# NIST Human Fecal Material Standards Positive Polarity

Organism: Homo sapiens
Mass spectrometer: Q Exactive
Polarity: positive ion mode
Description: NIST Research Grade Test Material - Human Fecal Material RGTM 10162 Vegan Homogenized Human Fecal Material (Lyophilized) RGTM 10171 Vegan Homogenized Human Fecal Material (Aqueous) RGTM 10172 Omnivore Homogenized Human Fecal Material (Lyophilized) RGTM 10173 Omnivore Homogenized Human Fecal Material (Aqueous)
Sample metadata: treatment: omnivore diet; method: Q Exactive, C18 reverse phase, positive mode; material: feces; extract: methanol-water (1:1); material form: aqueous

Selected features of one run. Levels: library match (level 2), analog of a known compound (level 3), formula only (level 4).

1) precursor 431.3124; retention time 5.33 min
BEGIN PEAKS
[60.0450] 135 (C2H6NO+)
[90.9769] 250
[97.1015] 63 (C7H13+)
[106.0502] 500 (C3H8NO3+)
[116.0346] 130 (C4H6NO3+)
[145.0613] 999 (C5H9N2O3+)
[158.9645] 170
[163.0718] 80 (C5H11N2O4+)
[226.9521] 143
[280.2641] 171 (C18H34NO+)
[298.2747] 202 (C18H36NO2+)
[326.2697] 250 (C19H36NO3+)
[395.2914] 75 (C22H39N2O4+ (loss of 2 H2O))
[413.3017] 144 (C22H41N2O5+ (loss of H2O))
END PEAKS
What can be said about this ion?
Likely formula C22H42N2O6 ([M+H]+, ion C22H43N2O6+). Likely class: Carboxylic acids and derivatives. (p = 0.99).
Chance of each structure for C22H42N2O6 [M+H]+: N-3-hydroxy-13-methyl-hexadecanoyl glycyl-serine, CC(C)CCCCCCCCCCCC(O)CC(=O)NCC(=O)NC(CO)C(=O)O, p=0.30; CCCCCCCCCCCCCCC(O)CC(=O)NCC(=O)NC(CO)C(=O)O (in silico), p=0.03; CCCC(C)CCCCCCCCCC(O)CC(=O)NCC(=O)NC(CO)C(=O)O, p=0.03; not listed, p=0.64

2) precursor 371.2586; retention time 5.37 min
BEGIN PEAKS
[81.0338] 526 (C5H5O+)
[81.0703] 327 (C6H9+)
[83.0494] 196 (C5H7O+)
[83.0859] 257 (C6H11+)
[90.9769] 489
[95.0493] 232 (C6H7O+)
[95.0858] 400 (C7H11+)
[101.0600] 999 (C5H9O2+)
[121.1016] 217 (C9H13+)
[149.0966] 441 (C10H13O+)
[193.1232] 192 (C12H17O2+)
[235.1699] 255 (C15H23O2+)
[301.2538] 216 (C21H33O+ (loss of C3H2O2))
[371.2590] 668 (C24H35O3+ precursor)
END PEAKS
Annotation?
Ion formula C24H35O3+; adduct and structure open. (p = 0.98)

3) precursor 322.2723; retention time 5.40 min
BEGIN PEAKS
[69.0703] 42 (C5H9+)
[81.0701] 163 (C6H9+)
[93.0700] 58 (C7H9+)
[95.0856] 107 (C7H11+)
[99.0807] 64 (C6H11O+)
[107.0859] 112 (C8H11+)
[109.1015] 101 (C8H13+)
[121.1016] 145 (C9H13+)
[133.1017] 58 (C10H13+)
[149.1327] 64 (C11H17+)
[151.1122] 47 (C10H15O+)
[163.1485] 75 (C12H19+)
[186.9126] 56
[322.2722] 999 (C18H37NNaO2+ precursor)
END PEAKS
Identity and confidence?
Ion formula C18H37NNaO2+; adduct and structure open. This ion alone may not settle the call. (p = 0.96)

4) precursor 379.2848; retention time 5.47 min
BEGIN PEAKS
[67.0547] 463 (C5H7+)
[79.0546] 157 (C6H7+)
[81.0339] 213
[81.0702] 999 (C6H9+)
[93.0701] 196 (C7H9+)
[95.0857] 795 (C7H11+)
[107.0859] 171 (C8H11+)
[109.1015] 364 (C8H13+)
[121.1016] 287 (C9H13+)
[123.1174] 257 (C9H15+)
[133.1019] 205 (C10H13+)
[135.1171] 163 (C10H15+)
[145.1017] 159 (C11H13+)
[301.2532] 354
END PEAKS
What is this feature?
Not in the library, but it fragments like MG 18:3 offset by +26.0157 = +C2H2. So [M+H]+ of C23H38O4. The formula is firmer than the structure.

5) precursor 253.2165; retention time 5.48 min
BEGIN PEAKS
[55.0550] 147 (C4H7+)
[57.0705] 386 (C4H9+)
[67.0548] 185 (C5H7+)
[69.0704] 452 (C5H9+)
[81.0702] 426 (C6H9+)
[83.0859] 214 (C6H11+)
[85.1015] 999 (C6H13+)
[91.0547] 143 (C7H7+)
[95.0857] 596 (C7H11+)
[97.1015] 265 (C7H13+)
[107.0860] 176 (C8H11+)
[109.1015] 198 (C8H13+)
[113.0965] 473 (C7H13O+)
[133.1021] 175 (C10H13+)
END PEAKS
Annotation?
Ion formula C16H29O2+; adduct and structure open. Likely class: Fatty Acyls. (p = 1.00)

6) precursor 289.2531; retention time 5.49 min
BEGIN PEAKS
[81.0702] 812 (C6H9+)
[95.0858] 999 (C7H11+)
[107.0858] 563 (C8H11+)
[109.1016] 661 (C8H13+)
[113.0965] 375 (C7H13O+)
[121.1016] 634 (C9H13+)
[123.1172] 396 (C9H15+)
[135.1174] 448 (C10H15+)
[149.1331] 594 (C11H17+)
[161.1329] 381 (C12H17+)
[231.2112] 378 (C17H27+ (loss of C3H6O))
[271.2274] 739
[271.2427] 623 (C20H31+ (loss of H2O))
[289.2534] 830 (C20H33O+ precursor)
END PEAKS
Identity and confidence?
Ion formula C20H33O+; adduct and structure open. (p = 1.00)

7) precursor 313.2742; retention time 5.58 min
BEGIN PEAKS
[67.0547] 489 (C5H7+)
[69.0703] 483 (C5H9+)
[79.0546] 378 (C6H7+)
[81.0702] 946 (C6H9+)
[83.0858] 571 (C6H11+)
[91.0544] 324 (C7H7+)
[93.0700] 367 (C7H9+)
[95.0858] 999 (C7H11+)
[97.1015] 393 (C7H13+)
[107.0860] 365 (C8H11+)
[109.1016] 441 (C8H13+)
[113.0601] 339
[121.1016] 516 (C9H13+)
[295.2638] 517 (C19H35O2+ (loss of H2O))
END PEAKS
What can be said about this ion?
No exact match. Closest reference: FA 18:2;O ([M+H]+ 297.2424), shifted by +16.0313 (+CH4). Likely C19H36O3, observed as [M+H]+. The link is tentative.

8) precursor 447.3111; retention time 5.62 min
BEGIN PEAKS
[81.0703] 80 (C6H9+)
[135.1175] 105 (C10H15+)
[147.1171] 114 (C11H15+)
[149.0967] 246 (C10H13O+)
[159.1175] 94 (C12H15+)
[161.1331] 209 (C12H17+)
[173.1335] 97 (C13H17+)
[223.0641] 92
[225.0436] 115
[255.2112] 875 (C19H27+)
[256.2149] 145
[273.2217] 999 (C19H29O+)
[274.2251] 270
[447.3114] 125 (C27H43O5+ precursor)
END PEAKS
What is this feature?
Likely formula C27H42O5 ([M+H]+, ion C27H43O5+). (p = 0.95).
Chance of each structure for C27H42O5 [M+H]+: CC1COC2(OC3CC4C5CCC6CC(O)CCC6(C)C5CCC4(C)C3C2C)C(O)C1=O, p=0.30; CC1C2C(CC3C4CCC5CC(O)CCC5(C)C4CCC32C)OC12CCC(C(=O)O)CO2 (in silico), p=0.04; not listed, p=0.66

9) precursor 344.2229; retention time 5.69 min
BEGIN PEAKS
[67.0548] 28
[69.0704] 87 (C5H9+)
[76.0397] 54
[84.0811] 174 (C5H10N+ tetrahydropyridinium (piperidine type))
[86.0967] 757 (C5H12N+ (piece *N1CCCCC1))
[87.1000] 52
[95.0858] 28
[98.0968] 87 (C6H12N+)
[112.0761] 196 (C6H10NO+ (piece *C(=O)N1CCCCC1))
[135.0446] 999 (C8H7O2+)
[136.0480] 82
[154.1230] 29 (C9H16NO+ (piece *CCCC(=O)N1CCCCC1))
[222.1858] 65 (C14H24NO+ (piece *C=CCCCCCCC(=O)N1CCCCC1))
[344.2230] 649 (C21H30NO3+ precursor)
END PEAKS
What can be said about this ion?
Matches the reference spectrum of Piperolein B. Formula C21H29NO3, ion [M+H]+, structure O=C(CCCCCCC=Cc1ccc2c(c1)OCO2)N1CCCCC1. (Organoheterocyclic compounds > Benzodioxoles)

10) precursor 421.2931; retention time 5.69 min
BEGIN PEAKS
[91.8873] 30
[91.9800] 23
[95.0857] 24 (C7H11+)
[107.0860] 24 (C8H11+)
[109.1015] 24 (C8H13+)
[114.8858] 23
[149.0965] 68 (C10H13O+)
[244.0324] 22
[312.8939] 22
[320.8450] 22
[361.2722] 184 (C21H38NaO3+ (loss of C2H4O2))
[362.2755] 46
[363.2888] 33 (C21H40NaO3+ (loss of C2H2O2))
[421.2935] 999 (C23H42NaO5+ precursor)
END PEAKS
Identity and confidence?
Likely formula C23H42O5 ([M+Na]+, ion C23H42NaO5+). (p = 0.92)

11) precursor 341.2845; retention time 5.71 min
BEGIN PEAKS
[81.0702] 225 (C6H9+)
[85.0651] 212 (C5H9O+)
[95.0858] 310 (C7H11+)
[105.0338] 244 (C7H5O+)
[109.1016] 290 (C8H13+)
[135.1174] 188 (C10H15+)
[163.0758] 288
[187.1488] 249 (C14H19+)
[213.1649] 207 (C16H21+)
[227.1798] 181 (C17H23+)
[301.1421] 322
[323.2740] 999 (C24H35+ (loss of H2O))
[324.2774] 327
[341.2853] 558 (C24H37O+ precursor)
END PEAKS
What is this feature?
Ion formula C24H37O+; adduct and structure open. Likely class: Steroids and steroid derivatives. (p = 1.00).
Chance of each structure: CC(CCC=O)C1CCC2C3CCC4CC(O)CCC4(C)C3=CCC12C as [M+H-H2O]+, p=0.04; CC(=O)CCCC1CCC2C3CC=C4CC(O)CCC4(C)C3CCC12C as [M+H-H2O]+, p=0.03; Lithocholic acid, CC(CCC(=O)O)C1CCC2C3CCC4CC(O)CCC4(C)C3CCC12C as [M+H-2H2O]+, p=0.03; not listed, p=0.90

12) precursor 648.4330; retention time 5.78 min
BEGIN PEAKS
[57.0704] 135 (C4H9+)
[71.0860] 196 (C5H11+)
[85.1015] 127 (C6H13+)
[87.0443] 552 (C4H7O2+)
[89.0599] 174 (C4H9O2+)
[103.0393] 999 (C4H7O3+)
[121.0652] 142 (C8H9O+)
[131.0708] 100 (C6H11O3+)
[133.0866] 78 (C6H13O3+)
[147.0656] 96 (C6H11O4+)
[147.0806] 95 (C10H11O+)
[165.0916] 80 (C10H13O2+)
[247.2065] 136 (C17H27O+)
[291.2325] 150 (C19H31O2+)
END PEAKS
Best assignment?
Likely formula C33H58O11 ([M+NH4]+, ion C33H62NO11+). Likely class: Phenol ethers. (p = 0.99).
Chance of each structure for C33H58O11 [M+NH4]+: CCCCCCCCCc1ccc(OCCOCCOCCOCCOCCOCCOCCOCCOCC(=O)O)cc1 (in silico), p=0.11; CCC(C)CCC(CC)c1ccc(OCCOCCOCCOCCOCCOCCOCCOCCOCC(=O)O)cc1, p=0.05; not listed, p=0.84

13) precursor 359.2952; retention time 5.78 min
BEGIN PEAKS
[81.0702] 820 (C6H9+)
[93.0701] 303 (C7H9+)
[95.0857] 958 (C7H11+)
[107.0858] 404 (C8H11+)
[109.1015] 637 (C8H13+)
[121.1016] 630 (C9H13+)
[123.1173] 301 (C9H15+)
[135.1173] 970 (C10H15+)
[149.1329] 884 (C11H17+)
[163.1486] 593 (C12H19+)
[177.1646] 285 (C13H21+)
[195.1389] 389 (C12H19O2+)
[319.2251] 915
[359.2953] 999 (C24H39O2+ precursor)
END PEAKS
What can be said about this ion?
Level 2: Lithocholic acid | C24H40O3 | [M+H-H2O]+ | CC(CCC(=O)O)C1CCC2C3CCC4CC(O)CCC4(C)C3CCC12C. (Steroids and steroid derivatives)

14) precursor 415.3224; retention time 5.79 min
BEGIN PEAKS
[93.0701] 139 (C7H9+)
[95.0857] 142 (C7H11+)
[107.0858] 169 (C8H11+)
[109.1015] 133 (C8H13+)
[121.1015] 196 (C9H13+)
[135.1174] 160 (C10H15+)
[147.1174] 273 (C11H15+)
[159.1172] 174 (C12H15+)
[161.1328] 163 (C12H17+)
[255.2111] 999 (C19H27+)
[256.2144] 225
[273.2220] 762 (C19H29O+)
[274.2250] 180
[415.3213] 139 (C27H43O3+ precursor)
END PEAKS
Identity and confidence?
Ion formula C27H43O3+; adduct and structure open. (p = 1.00)

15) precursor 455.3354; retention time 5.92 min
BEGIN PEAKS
[81.0702] 25 (C6H9+)
[91.8884] 23
[107.0860] 18
[109.1016] 14
[115.0370] 548 (C3H8NaO3+)
[121.1016] 21
[135.1173] 23 (C10H15+)
[156.9586] 15
[156.9644] 40
[220.1619] 14
[251.0656] 15
[288.2330] 15
[363.2881] 41 (C21H40NaO3+ (loss of C3H8O3))
[455.3358] 999 (C24H48NaO6+ precursor)
END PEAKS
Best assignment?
Likely formula C24H48O6 ([M+Na]+, ion C24H48NaO6+). (p = 0.96)

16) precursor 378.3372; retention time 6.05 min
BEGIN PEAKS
[57.0705] 155 (C4H9+)
[67.0547] 203 (C5H7+)
[81.0702] 217 (C6H9+)
[89.0600] 317
[93.0701] 184 (C7H9+)
[95.0859] 310 (C7H11+)
[107.0859] 169 (C8H11+)
[109.1016] 191 (C8H13+)
[121.1017] 157 (C9H13+)
[133.0862] 145
[135.1173] 191 (C10H15+)
[287.2379] 188
[360.3264] 999 (C24H42NO+ (loss of H2O))
[361.3301] 329
END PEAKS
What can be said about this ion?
Ion formula C24H44NO2+; adduct and structure open. (p = 1.00)

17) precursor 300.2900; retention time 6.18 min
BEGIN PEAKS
[57.0705] 84 (C4H9+)
[62.0606] 999 (C2H8NO+)
[69.0703] 32 (C5H9+)
[71.0860] 87 (C5H11+)
[81.0703] 61 (C6H9+)
[83.0858] 38 (C6H11+)
[85.1015] 36 (C6H13+)
[89.0600] 33
[95.0858] 73 (C7H11+)
[97.1014] 41 (C7H13+)
[109.1015] 40 (C8H13+)
[282.2793] 39 (C18H36NO+ (loss of H2O))
[283.2637] 116 (C18H35O2+ (loss of NH3))
[300.2905] 129 (C18H38NO2+ precursor)
END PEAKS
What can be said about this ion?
Putatively Palmitoylethanolamide (C18H37NO2, [M+H]+): CCCCCCCCCCCCCCCC(=O)NCCO In shorthand, NAE 16:0. Chain, branch and double-bond positions are not determined. Class: Organic acids and derivatives > Carboximidic acids and derivatives.

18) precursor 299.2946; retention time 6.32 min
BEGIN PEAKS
[55.0548] 227 (C4H7+)
[57.0705] 400 (C4H9+)
[67.0547] 489 (C5H7+)
[69.0704] 339 (C5H9+)
[71.0860] 202 (C5H11+)
[81.0702] 796 (C6H9+)
[83.0859] 505 (C6H11+)
[89.0599] 271
[91.8881] 152
[95.0858] 999 (C7H11+)
[97.1015] 490 (C7H13+)
[109.1015] 537 (C8H13+)
[111.1172] 191 (C8H15+)
[123.1173] 269 (C9H15+)
END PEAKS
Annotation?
Likely formula C19H38O2 ([M+H]+, ion C19H39O2+). (p = 0.84).
Chance of each structure for C19H38O2 [M+H]+: nonadec-10-ene-1,2-diol, CCCCCCCCC=CCCCCCCCC(O)CO, p=0.07; 10-hydroxynonadecan-2-one, CCCCCCCCCC(O)CCCCCCCC(C)=O, p=0.05; not listed, p=0.88

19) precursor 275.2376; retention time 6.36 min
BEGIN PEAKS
[55.0549] 73 (C4H7+)
[57.0705] 87 (C4H9+)
[67.0547] 289 (C5H7+)
[81.0338] 427 (C5H5O+)
[81.0702] 139 (C6H9+)
[88.0759] 103
[93.0700] 103 (C7H9+)
[95.0494] 999 (C6H7O+)
[95.0857] 143 (C7H11+)
[107.0494] 206 (C7H7O+)
[135.1172] 129 (C10H15+)
[157.0499] 197
[256.2643] 75
[275.2372] 146 (C19H31O+ precursor)
END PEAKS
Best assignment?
Ion formula C19H31O+; adduct and structure open. (p = 0.99)

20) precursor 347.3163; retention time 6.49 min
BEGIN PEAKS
[55.0548] 152 (C4H7+)
[57.0341] 674 (C3H5O+)
[57.0705] 299 (C4H9+)
[69.0704] 332 (C5H9+)
[71.0859] 176 (C5H11+)
[75.0445] 999 (C3H7O2+)
[81.0702] 89 (C6H9+)
[83.0858] 303 (C6H11+)
[84.0895] 63
[85.1015] 120 (C6H13+)
[91.8895] 64
[97.1015] 490 (C7H13+)
[111.1172] 191 (C8H15+)
[262.2624] 59
END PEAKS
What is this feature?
Likely formula C20H42O4 ([M+H]+, ion C20H43O4+). (p = 0.98).
Chance of each structure for C20H42O4 [M+H]+: 3-(2-hydroxyheptadecoxy)propane-1,2-diol, CCCCCCCCCCCCCCCC(O)COCC(O)CO, p=0.05; 1-O-(2R-methoxy-hexadecyl)-glycerol, CCCCCCCCCCCCCCC(COCC(O)CO)OC, p=0.05; not listed, p=0.90

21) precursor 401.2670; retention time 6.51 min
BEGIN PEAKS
[67.0547] 7 (C5H7+)
[81.0702] 11 (C6H9+)
[87.0443] 15 (C4H7O2+)
[93.0701] 7 (C7H9+)
[95.0859] 11 (C7H11+)
[113.0601] 34 (C6H9O2+)
[121.1016] 6
[125.0214] 142 (C4H6NaO3+)
[126.0247] 6
[299.2351] 23 (C19H32NaO+)
[300.2387] 8
[341.2461] 12 (C21H34NaO2+ (loss of C2H4O2))
[401.2671] 999 (C23H38NaO4+ precursor)
END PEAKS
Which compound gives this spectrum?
Likely formula C23H38O4 ([M+Na]+, ion C23H38NaO4+). (p = 0.96).
Chance of each structure for C23H38O4 [M+Na]+: Persenone A, CCCCCC=CCC=CCCCCCC=CC(=O)CC(O)COC(C)=O, p=0.11; CCC=CC=CC=CCCCCCCCCC1(C)CC(C)(CC(=O)O)OO1, p=0.08; not listed, p=0.81

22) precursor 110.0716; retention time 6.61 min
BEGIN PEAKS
[58.0532] 15
[68.0135] 16
[68.0499] 135 (C4H6N+ (loss of CH2N2))
[69.0452] 285 (C3H5N2+ (loss of C2H3N))
[70.0656] 201 (C4H8N+ (loss of CN2))
[77.9991] 117
[82.0528] 26
[83.0607] 48 (C4H7N2+ (loss of HCN))
[87.0043] 262
[88.0045] 94
[93.0450] 43 (C5H5N2+ (loss of NH3))
[94.0653] 26
[97.0098] 20
[110.0716] 999 (C5H8N3+ precursor)
END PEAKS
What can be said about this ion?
Ion formula C5H8N3+; adduct and structure open. (p = 1.00)

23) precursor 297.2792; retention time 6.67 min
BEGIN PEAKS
[57.0704] 704 (C4H9+)
[69.0703] 999 (C5H9+)
[71.0859] 502 (C5H11+)
[81.0701] 810 (C6H9+)
[83.0858] 905 (C6H11+)
[95.0857] 860 (C7H11+)
[97.1014] 815 (C7H13+)
[107.0858] 486 (C8H11+)
[109.1015] 537 (C8H13+)
[121.1015] 841 (C9H13+)
[135.1173] 931 (C10H15+)
[149.1329] 599 (C11H17+)
[247.2424] 815 (C18H31+ (loss of CH6O2))
[265.2530] 512 (C18H33O+ (loss of CH4O))
END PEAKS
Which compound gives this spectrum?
Ion formula C19H37O2+; adduct and structure open. Likely class: Fatty Acyls. (p = 1.00)

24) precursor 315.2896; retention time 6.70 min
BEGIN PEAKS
[57.0705] 575 (C4H9+)
[69.0703] 779 (C5H9+)
[71.0860] 446 (C5H11+)
[81.0702] 823 (C6H9+)
[83.0858] 739 (C6H11+)
[95.0857] 681 (C7H11+)
[97.1014] 806 (C7H13+)
[107.0858] 414 (C8H11+)
[109.1015] 643 (C8H13+)
[121.1017] 678 (C9H13+)
[135.1173] 854 (C10H15+)
[149.1330] 630 (C11H17+)
[247.2426] 999 (C18H31+ (loss of CH8O3))
[265.2530] 863 (C18H33O+ (loss of CH6O2))
END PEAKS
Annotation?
Likely formula C19H38O3 ([M+H]+, ion C19H39O3+). Likely class: Fatty Acyls. (p = 0.95)

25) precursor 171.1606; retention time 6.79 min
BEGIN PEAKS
[59.0610] 280 (C2H7N2+)
[72.0448] 138
[72.0812] 140 (C4H10N+ (loss of C4H9N3))
[85.0763] 212 (C4H9N2+ (loss of C4H10N2))
[89.0711] 173
[100.1124] 115 (C6H14N+ (loss of C2H5N3))
[101.0713] 212
[111.0920] 359 (C6H11N2+ (loss of C2H8N2))
[113.0713] 93
[113.1077] 999 (C6H13N2+ (loss of C2H6N2))
[126.1030] 92 (C6H12N3+ (loss of C2H7N))
[132.0562] 99
[154.0979] 102
[154.1343] 504 (C8H16N3+ (loss of NH3))
END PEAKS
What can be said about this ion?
Ion formula C8H19N4+; adduct and structure open. (p = 0.93)

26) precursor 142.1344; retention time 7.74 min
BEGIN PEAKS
[56.0501] 413 (C3H6N+ (loss of C4H10N2))
[59.0610] 999 (C2H7N2+ (loss of C5H9N))
[70.0656] 294 (C4H8N+ (loss of C3H8N2))
[72.0812] 218 (C4H10N+ (loss of C3H6N2))
[84.0811] 539 (C5H10N+ (loss of C2H6N2))
[97.0763] 393 (C5H9N2+ (loss of C2H7N))
[98.0715] 307 (C4H8N3+ (loss of C3H8))
[98.0967] 426 (C6H12N+ (loss of CH4N2))
[100.0508] 574
[100.0871] 459 (C4H10N3+ (loss of C3H6))
[101.0712] 271
[113.9641] 257
[125.1078] 499 (C7H13N2+ (loss of NH3))
[142.1344] 264 (C7H16N3+ precursor)
END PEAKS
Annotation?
Ion formula C7H16N3+; adduct and structure open. (p = 0.96)

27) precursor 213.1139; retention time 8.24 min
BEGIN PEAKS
[88.0759] 72
[90.0215] 60
[91.0293] 115 (C5H3N2+)
[131.0483] 75 (C7H5N3+•)
[132.0562] 286 (C7H6N3+ (loss of C5H7N))
[133.0640] 64 (C7H7N3+•)
[146.0719] 61 (C8H8N3+ (loss of C4H5N))
[172.0748] 130 (C9H8N4+•)
[173.0830] 361 (C9H9N4+ (loss of C3H4))
[174.0906] 334 (C9H10N4+•)
[187.0981] 55 (C10H11N4+ (loss of C2H2))
[188.1065] 48 (C10H12N4+•)
[192.0199] 43
[213.1141] 999 (C12H13N4+ precursor)
END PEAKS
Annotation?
Tentative composition C12H13N4+. (p = 0.54)

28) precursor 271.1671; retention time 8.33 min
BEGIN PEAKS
[90.9768] 56
[91.8883] 117
[100.0759] 47
[107.0607] 57 (C6H7N2+)
[124.0875] 385 (C6H10N3+)
[148.0875] 390 (C8H10N3+)
[149.0714] 67
[172.0872] 80 (C10H10N3+ (loss of C4H9N3))
[189.1142] 233 (C10H13N4+ (loss of C4H6N2))
[230.1405] 574 (C12H16N5+ (loss of C2H3N))
[231.1248] 123
[254.1404] 98 (C14H16N5+ (loss of NH3))
[254.2481] 106
[271.1671] 999 (C14H19N6+ precursor)
END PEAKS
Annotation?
Ion formula C14H19N6+; adduct and structure open. This ion alone may not settle the call. (p = 0.98)
